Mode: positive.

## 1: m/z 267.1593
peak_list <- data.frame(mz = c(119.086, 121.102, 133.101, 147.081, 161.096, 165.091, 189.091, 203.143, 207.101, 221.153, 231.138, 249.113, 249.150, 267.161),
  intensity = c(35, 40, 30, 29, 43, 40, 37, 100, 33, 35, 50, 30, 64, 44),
  label = c("C9H11+", "C9H13+", "C10H13+", "C10H11O+", "C11H13O+", "C10H13O2+", "C12H13O2+ loss of C3H10O2", "C14H19O+ loss of CH2O2 + H2O", "C12H15O3+ loss of C3H8O", "C14H21O2+ loss of CH2O2", "C15H19O2+ loss of 2 H2O", NA, "C15H21O3+ loss of H2O", "C15H23O4+ precursor"))
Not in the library, but it fragments like Damsin (C=C1C(=O)OC2C1CCC(C)C1CCC(=O)C12C) offset by +18.0106 = +H2O. That gives C15H23O4+. The scaffold is a hypothesis. RT 3.8 min.

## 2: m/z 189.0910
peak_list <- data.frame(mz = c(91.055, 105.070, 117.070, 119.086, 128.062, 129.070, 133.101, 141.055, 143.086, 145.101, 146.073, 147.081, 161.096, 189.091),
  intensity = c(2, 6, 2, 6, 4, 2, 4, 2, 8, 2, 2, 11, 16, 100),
  label = c("C7H7+ loss of C5H6O2", "C8H9+ loss of C4H4O2", "C9H9+ loss of C3H4O2", "C9H11+ loss of C3H2O2", "C10H8+•", "C10H9+ loss of C2H4O2", "C10H13+ loss of C2O2", NA, "C11H11+ loss of CH2O2", "C11H13+ loss of CO2", NA, "C10H11O+ loss of C2H2O", "C11H13O+ loss of CO", "C12H13O2+ precursor"))
Composition C12H13O2+; not identified further. (p = 1.00). RT 3.8 min.

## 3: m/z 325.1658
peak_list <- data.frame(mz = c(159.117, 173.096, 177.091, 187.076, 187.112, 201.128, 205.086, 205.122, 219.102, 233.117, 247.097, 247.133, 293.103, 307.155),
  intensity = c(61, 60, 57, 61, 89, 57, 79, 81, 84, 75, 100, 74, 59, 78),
  label = c("C12H15+", "C12H13O+", "C11H13O2+", NA, "C13H15O+", "C14H17O+", "C12H13O3+", "C13H17O2+", "C13H15O3+", "C14H17O3+ loss of C3H8O3", "C14H15O4+ loss of C3H10O2", "C15H19O3+ loss of C2H6O3", NA, "C17H23O5+ loss of H2O"))
Composition C17H25O6+; not identified further. (p = 0.99). RT 3.8 min.

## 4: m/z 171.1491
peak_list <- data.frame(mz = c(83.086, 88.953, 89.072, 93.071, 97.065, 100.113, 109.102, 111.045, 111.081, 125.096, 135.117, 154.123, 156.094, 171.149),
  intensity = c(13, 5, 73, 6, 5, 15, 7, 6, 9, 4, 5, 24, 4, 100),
  label = c("C6H11+ loss of C3H8N2O", NA, "C3H9N2O+ loss of C6H10", "C7H9+ loss of C2H10N2O", "C6H9O+ loss of C3H10N2", "C6H14N+ loss of C3H5NO", "C8H13+ loss of CH6N2O", NA, "C7H11O+ loss of C2H8N2", "C8H13O+ loss of CH6N2", NA, "C9H16NO+ loss of NH3", NA, "C9H19N2O+ precursor"))
C9H19N2O+; most likely C9H18N2O as [M+H]+. No structure assigned. (p = 0.96). RT 3.9 min.
Chance of each structure for C9H18N2O [M+H]+: 2-amino-N-cyclohexylpropanamide, CC(N)C(=O)NC1CCCCC1, p=9% | 3-amino-N-cyclohexylpropanamide, NCCC(=O)NC1CCCCC1, p=5% | 3-(cyclohexylamino)propanamide, NC(=O)CCNC1CCCCC1, p=4% | not listed, p=82%

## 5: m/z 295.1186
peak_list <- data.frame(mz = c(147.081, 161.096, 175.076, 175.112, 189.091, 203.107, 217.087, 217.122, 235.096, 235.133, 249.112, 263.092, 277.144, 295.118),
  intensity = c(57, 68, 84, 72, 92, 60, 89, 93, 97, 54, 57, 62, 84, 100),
  label = c("C10H11O+", "C11H13O+", "C11H11O2+", "C12H15O+", "C12H13O2+", "C13H15O2+ loss of C2H4O4", "C13H13O3+ loss of C2H6O3", "C14H17O2+ loss of CH2O4", "C13H15O4+ loss of C2H4O2", NA, "C14H17O4+ loss of CH2O2", "C14H15O5+ loss of CH4O", NA, "C15H19O6+ precursor"))
Composition C15H19O6+; not identified further. (p = 0.98). RT 3.9 min.

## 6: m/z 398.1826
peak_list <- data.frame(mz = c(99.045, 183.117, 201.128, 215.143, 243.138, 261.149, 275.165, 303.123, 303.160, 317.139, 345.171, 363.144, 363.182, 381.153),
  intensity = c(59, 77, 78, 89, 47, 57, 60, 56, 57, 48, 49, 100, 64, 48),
  label = c("C5H7O2+", "C14H15+", "C14H17O+", "C15H19O+", "C16H19O2+", "C16H21O3+", "C17H23O3+", "C17H19O5+ loss of C2H9NO3", "C18H23O4+ loss of CH5NO4", "C18H21O5+ loss of CH7NO3", NA, "C19H23O7+ loss of H2O + NH3", NA, NA))
Composition C19H28NO8+; not identified further. (p = 0.99). RT 3.9 min.

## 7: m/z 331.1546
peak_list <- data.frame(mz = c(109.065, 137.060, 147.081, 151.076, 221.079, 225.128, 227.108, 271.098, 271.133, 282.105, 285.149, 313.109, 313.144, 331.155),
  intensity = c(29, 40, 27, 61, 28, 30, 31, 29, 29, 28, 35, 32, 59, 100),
  label = c("C7H9O+", "C8H9O2+", "C10H11O+", "C9H11O2+", NA, "C16H17O+", "C15H15O2+", "C16H15O4+ loss of C3H8O", "C17H19O3+ loss of C2H4O2", NA, "C18H21O3+ loss of CH2O2", NA, "C19H21O4+ loss of H2O", "C19H23O5+ precursor"))
Composition C19H23O5+; not identified further. (p = 1.00). RT 3.9 min.

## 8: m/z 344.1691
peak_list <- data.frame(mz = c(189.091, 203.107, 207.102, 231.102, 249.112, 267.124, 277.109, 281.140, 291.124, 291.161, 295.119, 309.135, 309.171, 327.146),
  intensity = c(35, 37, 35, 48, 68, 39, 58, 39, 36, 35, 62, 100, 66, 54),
  label = c("C12H13O2+", "C13H15O2+", "C12H15O3+", "C14H15O3+", "C14H17O4+ loss of C2H9NO3", "C14H19O5+ loss of C2H7NO2", "C15H17O5+ loss of CH9NO2", "C15H21O5+ loss of CH5NO2", "C16H19O5+ loss of 2 H2O + NH3", NA, "C15H19O6+ loss of CH7NO", "C16H21O6+ loss of H2O + NH3", NA, "C16H23O7+ loss of NH3"))
C16H26NO7+; most likely C16H22O7 as [M+NH4]+. No structure assigned. (p = 0.95). RT 3.9 min.

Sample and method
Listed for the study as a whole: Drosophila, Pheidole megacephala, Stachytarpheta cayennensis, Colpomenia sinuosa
Mass spectrometer: Q Exactive
Material: seawater dissolved organic matter
Latitude and longitude as deposited: 21.63 N, 158.04 W
Method: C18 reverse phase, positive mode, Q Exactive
Extract: methanol (100%)
Dataset: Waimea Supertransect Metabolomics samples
